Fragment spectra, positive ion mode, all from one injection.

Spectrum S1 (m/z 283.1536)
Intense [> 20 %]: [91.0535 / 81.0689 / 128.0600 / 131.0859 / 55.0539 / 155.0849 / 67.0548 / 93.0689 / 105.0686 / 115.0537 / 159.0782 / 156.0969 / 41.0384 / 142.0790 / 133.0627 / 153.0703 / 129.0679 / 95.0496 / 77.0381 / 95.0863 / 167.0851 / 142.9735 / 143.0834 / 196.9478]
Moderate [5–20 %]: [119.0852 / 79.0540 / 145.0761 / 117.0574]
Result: Composition C15H23O5+; not identified further. Class: Prenol lipids. Confidence 1.00. RT = 223 s.
Peak formulas, by exact mass: 41.0384 C3H5+; 55.0539 C4H7+; 67.0548 C5H7+; 77.0381 C6H5+; 79.0540 C6H7+; 81.0689 C6H9+; 91.0535 C7H7+; 93.0689 C7H9+; 95.0496 C6H7O+; 115.0537 C9H7+; 119.0852 C9H11+; 131.0859 C10H11+; 153.0703 C12H9+; 155.0849 C12H11+; 167.0851 C13H11+

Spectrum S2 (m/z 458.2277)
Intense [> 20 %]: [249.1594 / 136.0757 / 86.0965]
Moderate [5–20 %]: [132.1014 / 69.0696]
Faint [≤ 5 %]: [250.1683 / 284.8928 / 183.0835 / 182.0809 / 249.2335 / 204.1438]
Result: Ion C24H32N3O6+, likely [M+H]+ of C24H31N3O6; structure open. Confidence 0.96. RT = 217 s.
Peak formulas, by exact mass: 69.0696 C5H9+; 86.0965 C5H12N+; 132.1014 C6H14NO2+; 136.0757 C8H10NO+; 249.1594 C14H21N2O2+
Ranked candidates for C24H31N3O6 [M+H]+: Tyr-Leu-Tyr, CC(C)CC(NC(=O)C(N)Cc1ccc(O)cc1)C(=O)NC(Cc1ccc(O)cc1)C(=O)O, p=45%; other, p=55%

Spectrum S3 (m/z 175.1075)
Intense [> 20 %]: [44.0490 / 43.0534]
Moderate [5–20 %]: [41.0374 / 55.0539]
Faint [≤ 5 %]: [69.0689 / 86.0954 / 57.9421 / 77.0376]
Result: Ion C7H15N2O3+, likely [M+H]+ of C7H14N2O3; structure open. Confidence 0.99. RT = 215 s.
Peak formulas, by exact mass: 43.0534 C3H7+; 44.0490 C2H6N+; 55.0539 C4H7+; 69.0689 C5H9+
Ranked candidates for C7H14N2O3 [M+H]+: CC(C)CC(NC(N)=O)C(=O)O, p=12%; carbamoyl (2S)-2-amino-4-methylpentanoate, CC(C)CC(N)C(=O)OC(N)=O, p=6%; other, p=82%

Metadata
Organism or sample type: Aspergillus section Flavi
Acquired on: Agilent Quadrupole Time-of-Flight LC/MS
Extract: isopropanol:ethyl acetate (1:3) with 1% formic acid
Time: 7 days
Medium: Czapek yeast agar (CYA)
Material: agar culture plugs
Dataset: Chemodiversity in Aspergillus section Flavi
